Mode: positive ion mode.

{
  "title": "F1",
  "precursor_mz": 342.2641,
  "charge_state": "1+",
  "ms2": [[79.054, 4], [81.070, 17, "C6H9+"], [83.086, 9, "C6H11+"], [93.070, 11, "C7H9+"], [95.086, 21, "C7H11+"], [97.065, 4], [97.101, 5, "C7H13+"], [107.086, 11, "C8H11+"], [109.101, 16, "C8H13+"], [111.117, 6, "C8H15+"], [113.096, 4], [121.101, 14, "C9H13+"], [123.117, 8, "C9H15+"], [125.096, 4], [128.143, 9, "C8H18N+"], [135.117, 16, "C10H15+"], [137.132, 4, "C10H17+"], [149.097, 4], [149.132, 7, "C11H17+"], [151.148, 4], [153.091, 6, "C9H13O2+"], [153.127, 41, "C10H17O+"], [156.138, 9, "C9H18NO+"], [167.107, 4], [169.122, 3], [173.132, 3], [181.123, 3], [189.112, 5, "C9H17O4+"], [233.227, 8, "C17H29+"], [243.210, 10, "C18H27+ (loss of CH9NO4)"], [251.237, 4, "C17H31O+ (loss of C2H5NO3)"], [261.221, 18, "C18H29O+ (loss of CH7NO3)"], [279.231, 100, "C18H31O2+ (loss of CH5NO2)"], [282.315, 3], [297.241, 5, "C18H33O3+ (loss of CH3NO)"], [324.254, 16, "C19H34NO3+ (loss of H2O)"]]
}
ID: Ion formula C19H36NO4+; adduct and structure open. RT = 635 s

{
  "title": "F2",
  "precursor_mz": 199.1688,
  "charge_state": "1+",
  "ms2": [[79.054, 11, "C6H7+"], [80.948, 16], [81.070, 58, "C6H9+"], [82.945, 4], [83.049, 4, "C5H7O+"], [83.086, 87, "C6H11+"], [85.065, 6, "C5H9O+"], [93.070, 34, "C7H9+"], [95.049, 6, "C6H7O+"], [95.086, 42, "C7H11+"], [97.065, 30, "C6H9O+"], [97.101, 57, "C7H13+"], [99.080, 4, "C6H11O+"], [100.076, 23], [107.085, 60, "C8H11+ (loss of C4H12O2)"], [109.065, 4, "C7H9O+ (loss of C5H14O)"], [109.101, 13, "C8H13+ (loss of C4H10O2)"], [111.080, 23, "C7H11O+ (loss of C5H12O)"], [111.116, 5, "C8H15+ (loss of C4H8O2)"], [121.101, 48, "C9H13+ (loss of C3H10O2)"], [123.117, 15, "C9H15+ (loss of C3H8O2)"], [125.003, 5], [125.096, 22, "C8H13O+ (loss of C4H10O)"], [126.033, 6], [135.038, 23], [135.117, 19, "C10H15+ (loss of C2H8O2)"], [139.112, 7, "C9H15O+ (loss of C3H8O)"], [140.047, 23], [151.979, 6], [155.072, 38], [158.154, 5], [163.148, 100, "C12H19+ (loss of 2 H2O)"], [164.078, 17], [176.077, 15], [181.159, 29, "C12H21O+ (loss of H2O)"], [185.083, 28]]
}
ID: Ion formula C12H23O2+; adduct and structure open. RT = 609 s

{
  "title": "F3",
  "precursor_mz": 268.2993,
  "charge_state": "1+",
  "ms2": [[81.070, 1], [83.086, 21, "C6H11+"], [85.101, 3, "C6H13+"], [95.085, 1, "C7H11+"], [96.995, 1], [97.101, 12, "C7H13+"], [111.117, 5, "C8H15+"], [136.062, 1], [194.037, 2], [226.254, 1], [233.154, 1], [250.153, 2], [268.300, 100, "C18H38N+ precursor"]]
}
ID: Ion formula C18H38N+; adduct and structure open. RT = 598 s

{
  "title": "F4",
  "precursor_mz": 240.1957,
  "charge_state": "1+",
  "ms2": [[111.044, 75, "C6H7O2+"], [128.143, 12, "C8H18N+"], [130.159, 100, "C8H20N+"], [240.196, 6, "C14H26NO2+ precursor"]]
}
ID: C14H26NO2+; most likely C14H25NO2 as [M+H]+. No structure assigned. RT = 602 s.
Possible structures for C14H25NO2 [M+H]+ (probability): [5-[(octylamino)methyl]furan-2-yl]methanol, CCCCCCCCNCc1ccc(CO)o1, p=0.45; [5-[(dibutylamino)methyl]furan-2-yl]methanol, CCCCN(CCCC)Cc1ccc(CO)o1, p=0.24; [5-[[bis(2-methylpropyl)amino]methyl]furan-2-yl]methanol, CC(C)CN(Cc1ccc(CO)o1)CC(C)C, p=0.04; other, p=0.27

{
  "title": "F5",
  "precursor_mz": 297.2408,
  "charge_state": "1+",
  "ms2": [[79.054, 10, "C6H7+"], [81.070, 59, "C6H9+"], [83.086, 20, "C6H11+"], [85.065, 7, "C5H9O+"], [91.054, 7, "C7H7+"], [93.070, 20, "C7H9+"], [95.085, 59, "C7H11+"], [97.065, 8, "C6H9O+"], [97.101, 17, "C7H13+"], [99.080, 8, "C6H11O+"], [105.070, 7, "C8H9+"], [107.086, 23, "C8H11+"], [109.101, 39, "C8H13+"], [111.080, 7, "C7H11O+"], [119.085, 8, "C9H11+"], [121.101, 26, "C9H13+"], [123.117, 16, "C9H15+"], [125.096, 9, "C8H13O+"], [131.085, 7, "C10H11+"], [133.101, 10, "C10H13+"], [135.117, 24, "C10H15+"], [137.132, 7, "C10H17+"], [145.101, 8, "C11H13+"], [147.117, 10, "C11H15+"], [149.132, 13, "C11H17+"], [153.127, 7, "C10H17O+"], [161.133, 10, "C12H17+"], [163.148, 7, "C12H19+"], [173.131, 5], [177.164, 8, "C13H21+"], [193.159, 6, "C13H21O+"], [233.227, 7, "C17H29+ (loss of CH2O2 + H2O)"], [243.211, 10, "C18H27+ (loss of 3 H2O)"], [261.221, 33, "C18H29O+ (loss of 2 H2O)"], [279.231, 100, "C18H31O2+ (loss of H2O)"], [297.242, 23, "C18H33O3+ precursor"]]
}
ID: Ion formula C18H33O3+; adduct and structure open. RT = 640 s

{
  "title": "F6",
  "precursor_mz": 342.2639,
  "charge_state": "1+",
  "ms2": [[81.070, 38, "C6H9+"], [83.086, 7, "C6H11+"], [85.065, 3], [93.070, 5, "C7H9+"], [95.085, 47, "C7H11+"], [97.101, 5, "C7H13+"], [99.080, 10, "C6H11O+"], [100.112, 4], [107.086, 6, "C8H11+"], [109.101, 22, "C8H13+"], [121.101, 10, "C9H13+"], [123.117, 10, "C9H15+"], [125.096, 9, "C8H13O+"], [128.107, 3], [133.101, 3], [135.117, 9, "C10H15+"], [137.132, 6, "C10H17+"], [147.116, 6, "C11H15+"], [149.132, 4, "C11H17+"], [151.148, 3], [163.111, 3], [163.148, 6, "C12H19+"], [165.127, 5, "C11H17O+"], [173.132, 4, "C13H17+"], [181.158, 5, "C12H21O+"], [182.154, 6, "C11H20NO+"], [195.138, 4], [200.164, 3], [217.144, 5, "C11H21O4+"], [243.211, 6, "C18H27+ (loss of CH9NO4)"], [251.237, 5, "C17H31O+ (loss of C2H5NO3)"], [261.221, 8, "C18H29O+ (loss of CH7NO3)"], [279.231, 100, "C18H31O2+ (loss of CH5NO2)"], [297.242, 9, "C18H33O3+ (loss of CH3NO)"], [306.242, 8, "C19H32NO2+ (loss of 2 H2O)"], [324.253, 20, "C19H34NO3+ (loss of H2O)"]]
}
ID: Ion formula C19H36NO4+; adduct and structure open. RT = 627 s

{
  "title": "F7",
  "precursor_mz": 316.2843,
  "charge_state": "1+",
  "ms2": [[81.070, 90, "C6H9+"], [83.086, 85, "C6H11+"], [85.101, 22, "C6H13+"], [93.070, 21, "C7H9+"], [95.086, 100, "C7H11+"], [97.101, 76, "C7H13+"], [105.070, 15, "C8H9+"], [107.086, 26, "C8H11+"], [109.101, 81, "C8H13+"], [111.080, 14, "C7H11O+"], [111.117, 34, "C8H15+"], [119.086, 26, "C9H11+"], [121.101, 32, "C9H13+"], [123.117, 44, "C9H15+"], [133.101, 43, "C10H13+"], [135.117, 24, "C10H15+"], [137.133, 19, "C10H17+"], [141.127, 16, "C9H17O+"], [147.117, 34, "C11H15+"], [149.060, 35], [149.133, 18, "C11H17+"], [150.063, 34], [151.112, 16, "C10H15O+"], [155.143, 21, "C10H19O+"], [161.132, 33, "C12H17+"], [163.148, 20, "C12H19+"], [165.128, 15, "C11H17O+"], [175.148, 21], [179.179, 15], [220.178, 19], [245.226, 78, "C18H29+ (loss of H9NO3)"], [263.237, 77, "C18H31O+ (loss of 2 H2O + NH3)"], [280.263, 44, "C18H34NO+ (loss of 2 H2O)"], [281.246, 18, "C18H33O2+ (loss of H2O + NH3)"], [298.274, 32, "C18H36NO2+ (loss of H2O)"], [299.257, 25, "C18H35O3+ (loss of NH3)"]]
}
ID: Ion formula C18H38NO3+; adduct and structure open. RT = 624 s

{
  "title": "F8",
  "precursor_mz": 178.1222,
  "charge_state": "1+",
  "ms2": [[87.998, 1], [88.022, 6], [91.054, 14, "C7H7+ (loss of C4H9NO)"], [119.049, 45, "C8H7O+ (loss of C3H9N)"], [119.888, 1], [124.050, 1], [150.027, 4], [154.936, 1], [178.123, 100, "C11H16NO+ precursor"]]
}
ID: Ion formula C11H16NO+; adduct and structure open. RT = 613 s.
Possible structures for C11H16NO [M]+ (probability): trimethyl(phenacyl)azanium, C[N+](C)(C)CC(=O)c1ccccc1, p=0.31; other, p=0.69

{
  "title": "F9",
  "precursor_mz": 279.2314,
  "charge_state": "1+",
  "ms2": [[79.054, 13, "C6H7+"], [81.070, 97, "C6H9+"], [83.086, 12, "C6H11+"], [85.065, 14, "C5H9O+"], [91.054, 7, "C7H7+"], [93.070, 21, "C7H9+"], [95.085, 100, "C7H11+"], [97.101, 9, "C7H13+"], [99.080, 12, "C6H11O+"], [105.033, 10, "C7H5O+"], [105.070, 8, "C8H9+"], [107.085, 21, "C8H11+"], [109.101, 54, "C8H13+"], [119.086, 8, "C9H11+"], [121.101, 19, "C9H13+"], [123.081, 4], [123.117, 27, "C9H15+"], [131.085, 9, "C10H11+"], [133.101, 13, "C10H13+"], [135.116, 15, "C10H15+"], [137.132, 11, "C10H17+"], [145.101, 6, "C11H13+"], [147.116, 14, "C11H15+"], [149.023, 7], [149.133, 7, "C11H17+"], [159.044, 8], [159.117, 7], [161.132, 14, "C12H17+"], [173.132, 7], [177.128, 4], [179.143, 7, "C12H19O+"], [219.057, 14], [219.174, 8, "C15H23O+ (loss of C3H8O)"], [243.210, 8, "C18H27+ (loss of 2 H2O)"], [261.221, 13, "C18H29O+ (loss of H2O)"], [279.231, 73, "C18H31O2+ precursor"]]
}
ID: Ion formula C18H31O2+; adduct and structure open. Likely class: Fatty Acyls. RT = 603 s

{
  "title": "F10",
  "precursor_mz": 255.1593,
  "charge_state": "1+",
  "ms2": [[81.070, 2], [83.086, 3], [91.054, 3], [93.070, 2], [95.085, 7, "C7H11+"], [107.086, 3], [109.065, 2], [109.101, 18, "C8H13+"], [111.081, 3], [121.101, 3], [123.080, 2], [123.117, 2], [125.096, 5, "C8H13O+"], [135.080, 4, "C9H11O+"], [135.117, 2], [137.096, 6, "C9H13O+"], [139.075, 12, "C8H11O2+"], [149.133, 14, "C11H17+"], [151.112, 2], [151.148, 11, "C11H19+"], [153.092, 3], [167.143, 8, "C11H19O+ (loss of C3H4O3)"], [175.148, 2], [177.128, 2], [191.143, 4, "C13H19O+ (loss of CH2O2 + H2O)"], [193.158, 4], [195.138, 100, "C12H19O2+ (loss of C2H4O2)"], [199.096, 1], [209.153, 1], [210.104, 2], [237.148, 2], [237.185, 2], [255.159, 11, "C14H23O4+ precursor"]]
}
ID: Ion formula C14H23O4+; adduct and structure open. RT = 599 s

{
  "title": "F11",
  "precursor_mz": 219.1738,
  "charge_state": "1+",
  "ms2": [[81.070, 2, "C6H9+"], [83.049, 1, "C5H7O+"], [91.054, 1, "C7H7+"], [93.070, 2, "C7H9+"], [95.050, 1, "C6H7O+"], [95.085, 2, "C7H11+"], [105.070, 4, "C8H9+"], [107.085, 4, "C8H11+"], [109.101, 1, "C8H13+"], [119.086, 4, "C9H11+"], [121.101, 1, "C9H13+ (loss of C6H10O)"], [123.117, 1, "C9H15+ (loss of C6H8O)"], [131.085, 1, "C10H11+ (loss of C5H12O)"], [133.101, 2, "C10H13+ (loss of C5H10O)"], [135.081, 1, "C9H11O+ (loss of C6H12)"], [135.117, 2, "C10H15+ (loss of C5H8O)"], [145.101, 5, "C11H13+ (loss of C4H10O)"], [146.074, 1], [147.077, 2], [147.116, 1, "C11H15+ (loss of C4H8O)"], [159.117, 4, "C12H15+ (loss of C3H8O)"], [161.095, 1], [161.132, 4, "C12H17+ (loss of C3H6O)"], [162.068, 2], [163.072, 4], [163.112, 1, "C11H15O+ (loss of C4H8)"], [165.147, 1], [167.872, 1], [173.132, 2, "C13H17+ (loss of C2H6O)"], [175.148, 3, "C13H19+ (loss of C2H4O)"], [191.178, 1, "C14H23+ (loss of CO)"], [201.125, 1], [201.163, 8, "C15H21+ (loss of H2O)"], [203.143, 16, "C14H19O+ (loss of CH4)"], [219.174, 100, "C15H23O+ precursor"]]
}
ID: Ion formula C15H23O+; adduct and structure open. RT = 629 s

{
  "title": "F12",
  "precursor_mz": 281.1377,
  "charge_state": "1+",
  "ms2": [[81.034, 5, "C5H5O+"], [83.049, 9, "C5H7O+"], [85.028, 11, "C4H5O2+"], [87.044, 2], [91.039, 7, "C3H7O3+"], [91.054, 3], [99.044, 3], [103.039, 1], [105.070, 2], [107.086, 54, "C8H11+"], [109.065, 1], [111.044, 10, "C6H7O2+"], [119.086, 8, "C9H11+"], [129.055, 10, "C6H9O3+"], [135.080, 100, "C9H11O+"], [147.065, 8, "C6H11O4+"], [281.137, 2, "C15H21O5+ precursor"]]
}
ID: Ion formula C15H21O5+; adduct and structure open. RT = 631 s.
Possible structures for C15H22O6 [M+H-H2O]+ (probability): Cc1ccc(C2OC(CO)C(O)C(C(O)CO)O2)cc1C, p=0.09; Cc1ccc(C2OCC(O)C(C(O)C(O)CO)O2)c(C)c1, p=0.05; other, p=0.86

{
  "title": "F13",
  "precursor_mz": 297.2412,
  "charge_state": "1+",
  "ms2": [[79.054, 27, "C6H7+"], [81.070, 94, "C6H9+"], [83.086, 30, "C6H11+"], [85.065, 22, "C5H9O+"], [91.054, 14, "C7H7+"], [93.070, 59, "C7H9+"], [95.086, 97, "C7H11+"], [97.065, 15, "C6H9O+"], [97.101, 20, "C7H13+"], [105.070, 13, "C8H9+"], [107.086, 50, "C8H11+"], [109.101, 62, "C8H13+"], [111.080, 13, "C7H11O+"], [119.086, 21, "C9H11+"], [121.101, 67, "C9H13+"], [123.117, 29, "C9H15+"], [125.096, 13, "C8H13O+"], [131.085, 22, "C10H11+"], [133.101, 19, "C10H13+"], [135.081, 14, "C9H11O+"], [135.117, 66, "C10H15+"], [137.132, 17, "C10H17+"], [145.102, 14, "C11H13+"], [147.117, 20, "C11H15+"], [149.096, 24, "C10H13O+"], [149.133, 19, "C11H17+"], [159.117, 14, "C12H15+"], [161.133, 17, "C12H17+"], [163.112, 22, "C11H15O+"], [173.132, 13], [181.123, 12, "C11H17O2+"], [210.079, 60], [243.211, 22, "C18H27+ (loss of 3 H2O)"], [261.221, 36, "C18H29O+ (loss of 2 H2O)"], [279.231, 100, "C18H31O2+ (loss of H2O)"], [297.241, 13, "C18H33O3+ precursor"]]
}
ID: Ion formula C18H33O3+; adduct and structure open. RT = 633 s

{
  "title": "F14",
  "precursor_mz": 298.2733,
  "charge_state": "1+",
  "ms2": [[81.070, 83, "C6H9+"], [83.086, 62, "C6H11+"], [85.101, 23, "C6H13+"], [91.054, 13, "C7H7+"], [93.070, 23, "C7H9+"], [95.085, 100, "C7H11+"], [97.101, 72, "C7H13+"], [105.070, 13, "C8H9+"], [107.085, 29, "C8H11+"], [109.101, 57, "C8H13+"], [111.117, 31, "C8H15+"], [119.085, 28, "C9H11+"], [121.101, 24, "C9H13+"], [123.117, 28, "C9H15+"], [133.101, 37, "C10H13+"], [135.116, 21, "C10H15+"], [137.096, 15, "C9H13O+"], [137.132, 19, "C10H17+"], [141.127, 32, "C9H17O+"], [147.117, 27, "C11H15+"], [149.133, 13, "C11H17+"], [151.112, 14, "C10H15O+"], [155.143, 32, "C10H19O+"], [161.132, 24, "C12H17+"], [163.148, 13, "C12H19+"], [165.127, 14], [175.148, 15], [189.164, 18], [245.226, 49, "C18H29+ (loss of 2 H2O + NH3)"], [253.253, 17, "C17H33O+ (loss of CH3NO)"], [263.236, 46, "C18H31O+ (loss of H2O + NH3)"], [280.136, 12], [280.233, 19], [281.174, 16], [281.246, 25, "C18H33O2+ (loss of NH3)"], [298.274, 36, "C18H36NO2+ precursor"]]
}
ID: Ion formula C18H36NO2+; adduct and structure open. Likely class: Fatty Acyls. RT = 637 s

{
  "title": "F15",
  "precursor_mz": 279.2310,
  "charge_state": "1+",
  "ms2": [[79.054, 24, "C6H7+"], [81.070, 100, "C6H9+"], [83.086, 20, "C6H11+"], [85.065, 14, "C5H9O+"], [91.054, 11, "C7H7+"], [93.070, 47, "C7H9+"], [95.086, 89, "C7H11+"], [97.065, 10, "C6H9O+"], [97.101, 11, "C7H13+"], [99.080, 11, "C6H11O+"], [105.070, 12, "C8H9+"], [107.086, 38, "C8H11+"], [109.101, 53, "C8H13+"], [119.086, 15, "C9H11+"], [121.101, 43, "C9H13+"], [123.117, 21, "C9H15+"], [131.085, 10, "C10H11+"], [133.101, 13, "C10H13+"], [135.080, 11, "C9H11O+"], [135.117, 36, "C10H15+"], [137.132, 12, "C10H17+"], [145.101, 15, "C11H13+"], [147.116, 16, "C11H15+"], [149.096, 16, "C10H13O+"], [149.132, 14, "C11H17+"], [153.127, 14, "C10H17O+"], [159.117, 9], [161.132, 10, "C12H17+"], [163.112, 14, "C11H15O+"], [215.179, 10, "C16H23+ (loss of C2H8O2)"], [219.056, 10], [219.209, 10], [243.211, 15, "C18H27+ (loss of 2 H2O)"], [261.185, 10], [261.220, 22, "C18H29O+ (loss of H2O)"], [279.231, 98, "C18H31O2+ precursor"]]
}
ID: Ion formula C18H31O2+; adduct and structure open. Likely class: Fatty Acyls. RT = 634 s

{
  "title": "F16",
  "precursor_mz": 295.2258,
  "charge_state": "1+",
  "ms2": [[79.054, 21, "C6H7+"], [81.070, 42, "C6H9+"], [83.049, 13, "C5H7O+"], [83.085, 16, "C6H11+"], [85.065, 12, "C5H9O+"], [91.054, 22, "C7H7+"], [93.070, 47, "C7H9+"], [95.086, 87, "C7H11+"], [97.065, 15, "C6H9O+"], [97.101, 15, "C7H13+"], [99.080, 19, "C6H11O+"], [105.070, 18, "C8H9+"], [107.086, 37, "C8H11+"], [109.065, 15, "C7H9O+"], [109.101, 40, "C8H13+"], [111.080, 25, "C7H11O+"], [119.086, 40, "C9H11+"], [121.101, 44, "C9H13+"], [123.080, 19, "C8H11O+"], [133.101, 20, "C10H13+"], [135.117, 31, "C10H15+"], [137.096, 100, "C9H13O+"], [139.112, 21, "C9H15O+"], [145.101, 15, "C11H13+"], [147.117, 21, "C11H15+"], [149.133, 18, "C11H17+"], [151.112, 40, "C10H15O+"], [159.117, 16, "C12H15+"], [161.133, 13, "C12H17+"], [163.112, 23, "C11H15O+"], [181.122, 17, "C11H17O2+"], [231.211, 12, "C17H27+ (loss of CH2O2 + H2O)"], [249.222, 40, "C17H29O+ (loss of CH2O2)"], [259.205, 18, "C18H27O+ (loss of 2 H2O)"], [277.215, 77, "C18H29O2+ (loss of H2O)"], [295.226, 60, "C18H31O3+ precursor"]]
}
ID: Ion formula C18H31O3+; adduct and structure open. RT = 624 s

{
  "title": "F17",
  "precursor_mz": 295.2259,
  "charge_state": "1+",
  "ms2": [[79.054, 34, "C6H7+"], [81.070, 60, "C6H9+"], [91.054, 29, "C7H7+"], [93.070, 60, "C7H9+"], [95.049, 12, "C6H7O+"], [95.086, 47, "C7H11+"], [97.065, 30, "C6H9O+"], [97.101, 12, "C7H13+"], [99.081, 43, "C6H11O+"], [105.070, 24, "C8H9+"], [107.085, 36, "C8H11+"], [109.101, 44, "C8H13+"], [111.080, 26, "C7H11O+"], [119.085, 30, "C9H11+"], [121.101, 53, "C9H13+"], [123.080, 13, "C8H11O+"], [123.117, 12, "C9H15+"], [125.096, 14, "C8H13O+"], [131.085, 13, "C10H11+"], [133.101, 52, "C10H13+"], [135.117, 42, "C10H15+"], [145.101, 32, "C11H13+"], [147.117, 29, "C11H15+"], [149.132, 22, "C11H17+"], [151.112, 67, "C10H15O+"], [159.117, 26, "C12H15+"], [161.132, 35, "C12H17+"], [163.112, 38, "C11H15O+"], [165.128, 25, "C11H17O+"], [179.143, 12, "C12H19O+"], [208.178, 14], [241.194, 11, "C18H25+ (loss of 3 H2O)"], [259.206, 12, "C18H27O+ (loss of 2 H2O)"], [277.180, 25], [277.216, 100, "C18H29O2+ (loss of H2O)"], [295.225, 57, "C18H31O3+ precursor"]]
}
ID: Ion formula C18H31O3+; adduct and structure open. RT = 596 s

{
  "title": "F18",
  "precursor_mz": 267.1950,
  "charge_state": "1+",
  "ms2": [[79.054, 12, "C6H7+"], [81.070, 28, "C6H9+"], [83.049, 6, "C5H7O+"], [83.086, 9, "C6H11+"], [85.065, 6], [91.054, 8, "C7H7+"], [93.070, 26, "C7H9+"], [95.049, 59, "C6H7O+"], [95.085, 28, "C7H11+"], [97.065, 22, "C6H9O+"], [105.070, 12, "C8H9+"], [107.086, 24, "C8H11+"], [109.065, 12, "C7H9O+"], [109.101, 14, "C8H13+"], [111.080, 5, "C7H11O+"], [119.086, 12, "C9H11+"], [121.101, 19, "C9H13+"], [123.080, 7, "C8H11O+"], [123.116, 5, "C9H15+"], [131.085, 8, "C10H11+"], [133.101, 12, "C10H13+"], [135.117, 7, "C10H15+"], [145.101, 7, "C11H13+"], [147.116, 8, "C11H15+"], [149.096, 6, "C10H13O+"], [171.117, 5, "C13H15+ (loss of C3H12O3)"], [173.133, 9, "C13H17+ (loss of C3H10O3)"], [189.163, 7], [207.175, 18], [213.164, 5, "C16H21+ (loss of 3 H2O)"], [220.906, 5], [221.154, 6], [221.189, 3, "C15H25O+ (loss of CH2O2)"], [249.148, 4], [249.185, 100, "C16H25O2+ (loss of H2O)"], [267.195, 85, "C16H27O3+ precursor"]]
}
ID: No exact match. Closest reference: FA 18:2;O3 ([M+H-2H2O]+ 293.2111), shifted by -26.0157 (-C2H2). That gives C16H27O3+. Treat the relationship as a lead only. RT = 609 s
